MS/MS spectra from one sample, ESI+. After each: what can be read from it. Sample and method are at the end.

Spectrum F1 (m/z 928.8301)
79.0546 (60, C6H7+), 81.0703 (267, C6H9+), 83.0859 (151, C6H11+), 85.1016 (69, C6H13+), 91.0546 (61, C7H7+), 93.0702 (80, C7H9+), 95.0858 (299, C7H11+), 97.1014 (140, C7H13+), 105.0700 (60, C8H9+), 107.0857 (76, C8H11+), 109.1013 (186, C8H13+), 111.1168 (69, C8H15+), 119.0855 (80, C9H11+), 121.1012 (149, C9H13+), 123.1167 (129, C9H15+), 133.1010 (102, C10H13+), 135.1165 (117, C10H15+), 149.1322 (74, C11H17+), 163.1479 (60, C12H19+), 203.1790 (178, C15H23+), 263.2366 (93, C18H31O+), 265.2518 (96, C18H33O+), 269.2254 (82), 287.2359 (90), 293.2825 (62), 341.3039 (185), 579.5328 (81), 599.5022 (156, C39H67O4+), 601.5183 (806, C39H69O4+), 603.5339 (136, C39H71O4+), 605.5496 (150, C39H73O4+), 607.5648 (457, C39H75O4+), 627.5337 (340, C41H71O4+), 629.5498 (974, C41H73O4+), 631.5649 (999, C41H75O4+), 655.5631 (91)
Identity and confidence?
Lipid: TG 56:4 (C59H106O6, [M+NH4]+). RT = 17.2 min Energy setting: 25.

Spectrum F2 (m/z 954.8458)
79.0546 (66, C6H7+), 81.0703 (199, C6H9+), 83.0859 (130, C6H11+), 85.1016 (84, C6H13+), 91.0546 (115, C7H7+), 93.0702 (95, C7H9+), 95.0858 (240, C7H11+), 97.1015 (105, C7H13+), 105.0700 (109, C8H9+), 109.1013 (156, C8H13+), 117.0698 (66, C9H9+), 119.0855 (126, C9H11+), 121.1012 (123, C9H13+), 123.1168 (84, C9H15+), 131.0855 (85, C10H11+), 133.1010 (119, C10H13+), 135.1167 (92, C10H15+), 145.1008 (71, C11H13+), 147.1165 (65, C11H15+), 201.1633 (66, C15H21+), 203.1790 (322, C15H23+), 269.2256 (200, C20H29+), 287.2361 (156, C20H31O+), 339.2892 (125, C21H39O3+), 341.3047 (117, C21H41O3+), 367.3203 (95, C23H43O3+), 369.3347 (113), 605.5490 (194, C39H73O4+), 607.5656 (83, C39H75O4+), 625.5192 (167, C41H69O4+), 627.5342 (156, C41H71O4+), 633.5806 (999, C41H77O4+), 653.5493 (302, C43H73O4+), 655.5654 (320, C43H75O4+), 657.5797 (126, C43H77O4+), 681.5807 (78, C45H77O4+)
Annotation?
[M+NH4]+ of TG 58:5, C61H108O6 (rule-based lipid annotation). Only the total of carbons and double bonds is known. RT = 17.1 min Energy setting: 25.

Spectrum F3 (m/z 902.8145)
79.0548 (12), 81.0703 (91, C6H9+), 83.0859 (60, C6H11+), 85.1014 (24), 93.0701 (21), 95.0858 (112, C7H11+), 97.1014 (54, C7H13+), 107.0857 (19), 109.1013 (70, C8H13+), 111.1169 (26), 121.1011 (55, C9H13+), 123.1168 (38), 135.1165 (54, C10H15+), 137.1322 (18), 149.1323 (32), 150.8760 (13), 151.1480 (18), 163.1478 (23), 165.1632 (10), 245.2251 (14), 247.2410 (24), 263.2359 (34), 265.2518 (80), 267.2668 (13), 339.2879 (29), 341.3027 (16), 575.5019 (65, C37H67O4+), 577.5177 (20), 601.5184 (292, C39H69O4+), 602.5212 (59), 603.5331 (999, C39H71O4+), 604.5367 (33), 605.5483 (321), 629.5496 (81, C41H73O4+), 885.7953 (11)
Best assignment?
Lipid: TG 54:3 (C57H104O6, [M+NH4]+). RT = 17.2 min Energy setting: 25.

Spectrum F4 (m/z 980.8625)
79.0548 (87, C6H7+), 81.0703 (339, C6H9+), 83.0859 (143, C6H11+), 91.0545 (122, C7H7+), 93.0701 (122, C7H9+), 95.0858 (354, C7H11+), 97.1014 (141, C7H13+), 102.1280 (169), 105.0701 (106, C8H9+), 107.0857 (109, C8H11+), 109.1013 (231, C8H13+), 119.0855 (145, C9H11+), 121.1011 (158, C9H13+), 123.1167 (111, C9H15+), 131.0855 (119, C10H11+), 133.1009 (159, C10H13+), 135.1166 (130, C10H15+), 147.1165 (103, C11H15+), 149.1322 (88, C11H17+), 161.1321 (85, C12H17+), 203.1791 (277, C15H23+), 269.2253 (134), 287.2360 (136), 337.2721 (125), 339.2892 (92, C21H39O3+), 397.3667 (132, C25H49O3+), 605.5496 (105, C39H73O4+), 623.5031 (144, C41H67O4+), 631.5651 (288, C41H75O4+), 633.5799 (243, C41H77O4+), 651.5334 (156, C43H71O4+), 653.5487 (175, C43H73O4+), 659.5965 (999, C43H79O4+), 679.5643 (152, C45H75O4+), 681.5811 (340, C45H77O4+), 683.5959 (268, C45H79O4+)
Identity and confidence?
Tentative composition C63H114NO6+. RT = 17.1 min Energy setting: 25.

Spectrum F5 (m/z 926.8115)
79.0547 (75, C6H7+), 81.0703 (319, C6H9+), 83.0860 (163, C6H11+), 85.1017 (76, C6H13+), 91.0545 (93, C7H7+), 93.0702 (110, C7H9+), 95.0858 (370, C7H11+), 97.1014 (130, C7H13+), 105.0701 (90, C8H9+), 107.0858 (89, C8H11+), 109.1013 (235, C8H13+), 119.0856 (102, C9H11+), 121.1010 (160, C9H13+), 123.1167 (147, C9H15+), 133.1010 (103, C10H13+), 135.1167 (127, C10H15+), 137.1318 (68, C10H17+), 147.1166 (76, C11H15+), 149.1323 (92, C11H17+), 163.1476 (78, C12H19+), 203.1791 (189, C15H23+), 263.2354 (87), 265.2518 (81), 269.2260 (77, C20H29+), 339.2885 (140, C21H39O3+), 341.3036 (117), 577.5175 (183, C37H69O4+), 579.5298 (106), 599.5022 (479, C39H67O4+), 601.5182 (225, C39H69O4+), 603.5343 (206, C39H71O4+), 605.5485 (450), 625.5178 (193, C41H69O4+), 627.5333 (598, C41H71O4+), 629.5502 (999, C41H73O4+), 653.5489 (193, C43H73O4+)
Annotation?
triacylglycerol; TG 56:5; C59H104O6; [M+NH4]+. Only the total of carbons and double bonds is known. RT = 17.1 min Energy setting: 25.

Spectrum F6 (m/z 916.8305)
79.0547 (17), 81.0703 (135, C6H9+), 83.0859 (85, C6H11+), 85.1015 (33), 93.0702 (36), 95.0858 (148, C7H11+), 97.1014 (91, C7H13+), 107.0858 (28), 109.1013 (102, C8H13+), 111.1169 (46, C8H15+), 121.1011 (70, C9H13+), 123.1168 (62, C9H15+), 135.1166 (72, C10H15+), 137.1324 (34), 149.1322 (45, C11H17+), 151.1480 (19), 163.1478 (26), 245.2254 (24), 247.2413 (27), 263.2366 (65, C18H31O+), 264.2694 (26), 265.2497 (76), 279.2674 (27), 339.2877 (35), 575.5051 (28), 589.5195 (58, C38H69O4+), 591.5362 (23), 593.5513 (33), 601.5183 (409, C39H69O4+), 603.5338 (491, C39H71O4+), 615.5338 (174, C40H71O4+), 617.5494 (999, C40H73O4+), 619.5652 (549, C40H75O4+), 629.5512 (69, C41H73O4+), 631.5621 (19), 643.5663 (65, C42H75O4+)
What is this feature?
Level 3: TG 55:3 | C58H106O6 | [M+NH4]+. Sum composition; the individual chains are not resolved. RT = 17.1 min Energy setting: 25.

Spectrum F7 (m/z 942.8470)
81.0703 (332, C6H9+), 83.0859 (167, C6H11+), 85.1015 (95, C6H13+), 88.1125 (123), 93.0701 (96, C7H9+), 95.0858 (370, C7H11+), 97.1014 (154, C7H13+), 107.0856 (89, C8H11+), 109.1013 (250, C8H13+), 111.1169 (89, C8H15+), 121.1012 (170, C9H13+), 123.1167 (152, C9H15+), 133.1009 (79, C10H13+), 135.1165 (136, C10H15+), 149.1322 (83, C11H17+), 163.1477 (76, C12H19+), 203.1792 (102, C15H23+), 263.2360 (98), 315.2673 (96, C22H35O+), 593.5496 (329, C38H73O4+), 599.5020 (333, C39H67O4+), 601.5174 (248, C39H69O4+), 603.5331 (137, C39H71O4+), 615.5340 (307, C40H71O4+), 617.5508 (104, C40H73O4+), 619.5655 (173, C40H75O4+), 621.5798 (129), 627.5341 (259, C41H71O4+), 629.5495 (328, C41H73O4+), 631.5634 (121), 641.5496 (175, C42H73O4+), 643.5650 (535, C42H75O4+), 645.5807 (999, C42H77O4+), 647.5964 (99, C42H79O4+), 655.5663 (100, C43H75O4+), 669.5809 (156, C44H77O4+)
Identity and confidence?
Ion formula C60H112NO6+; adduct and structure open. Likely class: Glycerolipids. Estimated probability 1.00. RT = 17.2 min Energy setting: 25.

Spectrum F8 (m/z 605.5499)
79.0547 (11, C6H7+), 81.0703 (129, C6H9+), 83.0860 (107, C6H11+), 85.0652 (9, C5H9O+), 85.1016 (73, C6H13+), 93.0701 (18, C7H9+), 95.0858 (174, C7H11+), 97.1014 (104, C7H13+), 99.0806 (6), 99.1172 (6), 107.0856 (19, C8H11+), 109.1013 (110, C8H13+), 111.0807 (6), 111.1169 (58, C8H15+), 121.1012 (59, C9H13+), 123.1169 (58, C9H15+), 125.1321 (12, C9H17+), 135.1166 (59, C10H15+), 137.1322 (27, C10H17+), 139.1118 (6), 149.1323 (27, C11H17+), 151.1480 (21, C11H19+), 153.1273 (6), 163.1482 (11, C12H19+), 165.1634 (14, C12H21+), 179.1786 (5), 247.2414 (22, C18H31+), 249.2581 (7), 264.2687 (6), 265.2512 (71), 267.2676 (39, C18H35O+), 301.2290 (8), 605.5489 (999, precursor)
What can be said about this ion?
Ion formula C39H73O4+; adduct and structure open. Estimated probability 1.00. RT = 17.2 min Energy setting: 25.

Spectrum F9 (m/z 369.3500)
81.0703 (105, C6H9+), 83.0861 (49, C6H11+), 95.0858 (124, C7H11+), 97.1014 (53, C7H13+), 105.0701 (26, C8H9+), 107.0858 (41, C8H11+), 109.1014 (126, C8H13+), 111.1169 (49, C8H15+), 119.0853 (28, C9H11+), 121.1014 (52, C9H13+), 123.1169 (78, C9H15+), 133.1009 (42, C10H13+), 135.1166 (171, C10H15+), 137.1320 (36, C10H17+), 147.1165 (215, C11H15+), 149.1323 (120, C11H17+), 151.1474 (29), 161.1321 (271, C12H17+), 163.1478 (80, C12H19+), 175.1477 (129, C13H19+), 189.1633 (75, C14H21+), 201.1633 (49, C15H21+), 203.1789 (66, C15H23+), 205.1947 (30, C15H25+), 215.1790 (76, C16H23+), 217.1944 (31), 219.2111 (35, C16H27+), 229.1949 (40, C17H25+), 233.2256 (50), 243.2102 (80, C18H27+), 247.2414 (35, C18H31+), 257.2263 (67, C19H29+), 259.2415 (66, C19H31+), 273.2567 (46), 287.2725 (50, C21H35+ loss of C6H10), 369.3506 (999, precursor)
What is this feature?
Ion formula C27H45+; adduct and structure open. Likely class: Steroids and steroid derivatives. Estimated probability 1.00. RT = 17.2 min Energy setting: 25.

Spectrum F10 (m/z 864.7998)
81.0703 (108, C6H9+), 83.0859 (93, C6H11+), 85.1016 (69, C6H13+), 95.0858 (164, C7H11+), 97.1014 (83, C7H13+), 102.1279 (510), 109.1013 (107, C8H13+), 111.1169 (39), 121.1011 (36), 123.1167 (68, C9H15+), 125.1325 (15), 135.1167 (42, C10H15+), 137.1323 (32), 149.1320 (20), 151.1477 (22), 165.1636 (13), 184.0731 (28), 239.2366 (67, C16H31O+), 247.2419 (23), 253.2518 (37), 265.2522 (68, C18H33O+), 279.2674 (14), 313.2739 (21), 327.2898 (13), 549.4874 (17), 551.5021 (133, C35H67O4+), 563.5023 (132, C36H67O4+), 565.5178 (759, C36H69O4+), 566.5232 (19), 567.5264 (17), 576.5062 (15), 577.5175 (805, C37H69O4+), 579.5323 (84), 590.5264 (16), 591.5335 (999, C38H71O4+), 605.5477 (69)
Which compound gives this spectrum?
Ion formula C54H106NO6+; adduct and structure open. Likely class: Glycerolipids. Estimated probability 1.00. RT = 17.2 min Energy setting: 25.

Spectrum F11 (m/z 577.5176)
79.0547 (14, C6H7+), 81.0703 (134, C6H9+), 83.0859 (128, C6H11+), 85.0651 (7), 85.1016 (74, C6H13+), 93.0702 (17, C7H9+), 95.0858 (195, C7H11+), 97.1014 (91, C7H13+), 99.0806 (6), 99.1169 (9, C7H15+), 107.0857 (14, C8H11+), 109.1013 (117, C8H13+), 111.0805 (7), 111.1169 (38, C8H15+), 121.1012 (60, C9H13+), 123.1168 (55, C9H15+), 125.1321 (14, C9H17+), 135.1166 (61, C10H15+), 137.1320 (25, C10H17+), 139.1115 (5), 149.1323 (29, C11H17+), 151.1479 (19, C11H19+), 153.1273 (6), 163.1478 (13, C12H19+), 165.1635 (19, C12H21+), 221.2250 (9), 239.2363 (69, C16H31O+), 247.2415 (29, C18H31+), 265.2519 (79, C18H33O+), 301.2443 (6), 313.2741 (7), 577.5172 (999, precursor)
Annotation?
Ion formula C37H69O4+; adduct and structure open. Likely class: Glycerolipids. Estimated probability 1.00. RT = 17.1 min Energy setting: 25.

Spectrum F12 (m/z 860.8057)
81.0703 (147, C6H9+), 83.0859 (130, C6H11+), 85.1016 (145, C6H13+), 93.0702 (37), 95.0858 (180, C7H11+), 97.1015 (116, C7H13+), 107.0855 (29), 109.1013 (116, C8H13+), 111.1168 (66, C8H15+), 121.1012 (75, C9H13+), 123.1168 (57, C9H15+), 125.1324 (22), 135.1165 (84, C10H15+), 137.1322 (34), 149.1318 (45, C11H17+), 151.1476 (30), 163.1479 (20), 165.1636 (22), 239.2370 (43, C16H31O+), 240.2678 (66), 247.2409 (38), 263.2367 (20), 265.2517 (124), 266.2832 (43), 313.2735 (21), 367.2849 (21), 537.5223 (96), 561.5027 (87), 563.5327 (164), 565.5571 (36), 573.4840 (22), 575.5015 (116), 577.5176 (716, C37H69O4+), 587.5376 (141), 601.5180 (117), 603.5337 (999, C39H71O4+)
Which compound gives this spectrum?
Likely formula C55H102O5 ([M+NH4]+, ion C55H106NO5+). Likely class: Glycerolipids. Estimated probability 0.95. RT = 17.2 min Energy setting: 25.

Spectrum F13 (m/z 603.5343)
79.0546 (24, C6H7+), 81.0703 (175, C6H9+), 83.0859 (105, C6H11+), 85.1016 (36, C6H13+), 93.0702 (40, C7H9+), 95.0858 (202, C7H11+), 97.1014 (97, C7H13+), 99.0805 (9, C6H11O+), 107.0857 (31, C8H11+), 109.1013 (121, C8H13+), 111.0804 (10, C7H11O+), 111.1169 (49, C8H15+), 121.1012 (90, C9H13+), 123.1168 (65, C9H15+), 125.0959 (9, C8H13O+), 125.1326 (10, C9H17+), 133.1013 (12, C10H13+), 135.1165 (79, C10H15+), 137.1323 (34, C10H17+), 147.1167 (10, C11H15+), 149.1322 (38, C11H17+), 150.8761 (12), 151.1478 (22, C11H19+), 153.1269 (15, C10H17O+), 161.1318 (12, C12H17+), 163.1478 (22, C12H19+), 165.1635 (15, C12H21+), 175.1477 (12, C13H19+), 177.1632 (10, C13H21+), 245.2272 (9, C18H29+), 247.2412 (36), 263.2362 (35, C18H31O+), 265.2517 (86), 267.2674 (19), 341.3050 (9, C21H41O3+), 603.5332 (999, precursor)
What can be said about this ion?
Ion formula C39H71O4+; adduct and structure open. Likely class: Glycerolipids. Estimated probability 1.00. RT = 17.2 min Energy setting: 25.

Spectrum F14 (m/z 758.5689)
86.0968 (47, C5H12N+), 124.9997 (26), 184.0729 (999, C5H15NO4P+), 758.5674 (34, precursor)
Annotation?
Lipid PC 34:2 (C42H80NO8P, [M+H]+); chains and positions are not fixed. Estimated probability 0.99. RT = 17.1 min Energy setting: 25.

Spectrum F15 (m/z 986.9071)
81.0704 (36), 83.0858 (16), 85.1015 (14), 88.1124 (134), 93.0700 (12), 95.0858 (40, C7H11+), 97.1016 (13), 102.1279 (999), 103.1313 (38), 107.0858 (11), 109.1012 (25), 119.0862 (10), 121.1013 (18), 123.1165 (16), 135.1164 (15), 147.1161 (12), 149.1323 (13), 201.1636 (11), 203.1789 (14), 301.2192 (17), 601.5162 (20), 602.5100 (15), 603.5239 (16), 686.6088 (18), 687.6161 (26), 688.6196 (28), 689.6269 (26)
What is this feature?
Ion formula C63H120NO6+; adduct and structure open. Likely class: Glycerolipids. Estimated probability 0.95. RT = 17.2 min Energy setting: 25.

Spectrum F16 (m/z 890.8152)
81.0704 (135, C6H9+), 83.0860 (95, C6H11+), 85.1016 (52, C6H13+), 93.0703 (25), 95.0859 (180, C7H11+), 97.1014 (93, C7H13+), 107.0857 (24), 109.1014 (115, C8H13+), 111.1170 (48, C8H15+), 121.1012 (56, C9H13+), 123.1169 (62, C9H15+), 125.1323 (14), 135.1167 (64, C10H15+), 137.1322 (37), 149.1322 (40), 151.1478 (23), 163.1476 (19), 165.1637 (17), 239.2366 (42, C16H31O+), 247.2406 (24), 253.2522 (19), 263.2366 (26), 264.2682 (22), 265.2496 (85), 279.2667 (23), 313.2729 (15), 339.2891 (24), 575.5019 (181, C37H67O4+), 577.5180 (376, C37H69O4+), 589.5188 (132, C38H69O4+), 591.5339 (999, C38H71O4+), 593.5495 (241, C38H73O4+), 603.5338 (433, C39H71O4+), 605.5502 (34), 617.5501 (502, C40H73O4+), 631.5628 (16)
What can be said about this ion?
triacylglycerol; TG 53:2; C56H104O6; [M+NH4]+. RT = 17.1 min Energy setting: 25.

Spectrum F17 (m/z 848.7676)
81.0703 (87, C6H9+), 83.0859 (54, C6H11+), 85.1015 (44, C6H13+), 93.0702 (12), 95.0858 (108, C7H11+), 97.1015 (43, C7H13+), 109.1012 (65, C8H13+), 111.1168 (19), 121.1008 (17), 123.1167 (48, C9H15+), 135.1166 (14), 137.1320 (26), 143.8689 (13), 149.1322 (12), 151.1482 (12), 163.1482 (11), 175.1482 (12), 239.2360 (67), 245.2254 (20), 263.2363 (50, C18H31O+), 313.2734 (31), 319.2630 (12), 547.4694 (18), 549.4849 (84), 551.5016 (480), 575.5017 (999, C37H67O4+), 577.5164 (67), 603.5338 (29)
Best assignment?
triacylglycerol; TG 50:2; C53H98O6; [M+NH4]+. Only the total of carbons and double bonds is known. RT = 17.1 min Energy setting: 25.

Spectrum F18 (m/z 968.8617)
79.0547 (129, C6H7+), 81.0703 (433, C6H9+), 83.0859 (228, C6H11+), 85.1016 (142, C6H13+), 88.1124 (841), 91.0545 (179, C7H7+), 93.0700 (179, C7H9+), 95.0858 (553, C7H11+), 97.1013 (210, C7H13+), 105.0700 (184, C8H9+), 107.0857 (148, C8H11+), 109.1012 (320, C8H13+), 117.0699 (128, C9H9+), 119.0855 (223, C9H11+), 121.1010 (239, C9H13+), 123.1166 (194, C9H15+), 131.0853 (189, C10H11+), 133.1010 (219, C10H13+), 135.1165 (171, C10H15+), 145.1010 (144, C11H13+), 203.1791 (352, C15H23+), 269.2251 (211), 287.2357 (169), 599.5014 (282), 601.5153 (146), 619.5655 (325, C40H75O4+), 621.5810 (262, C40H77O4+), 623.4975 (159), 625.5186 (172, C41H69O4+), 647.5970 (999, C42H79O4+), 653.5500 (340, C43H73O4+), 667.5654 (232, C44H75O4+), 669.5801 (359, C44H77O4+), 671.5968 (607, C44H79O4+), 673.6112 (202, C44H81O4+), 695.6028 (171)
Identity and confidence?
Ion formula C62H114NO6+; adduct and structure open. Likely class: Glycerolipids. Estimated probability 0.98. RT = 17.2 min Energy setting: 25.

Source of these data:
Organism: Mus musculus
Instrument: Thermo Q Exactive Plus Orbitrap
Study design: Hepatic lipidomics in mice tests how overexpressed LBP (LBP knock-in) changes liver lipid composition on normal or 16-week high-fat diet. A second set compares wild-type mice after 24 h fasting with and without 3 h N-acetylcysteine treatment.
Run details: method: positive mode, reversed phase C18; treatment: 24 h fasting, no NAC; material: liver; genotype: wild type; chromatography: Reversed phase; ACQUITY UPLC CSH C18 (100 x 2.1mm,1.7um)
Project: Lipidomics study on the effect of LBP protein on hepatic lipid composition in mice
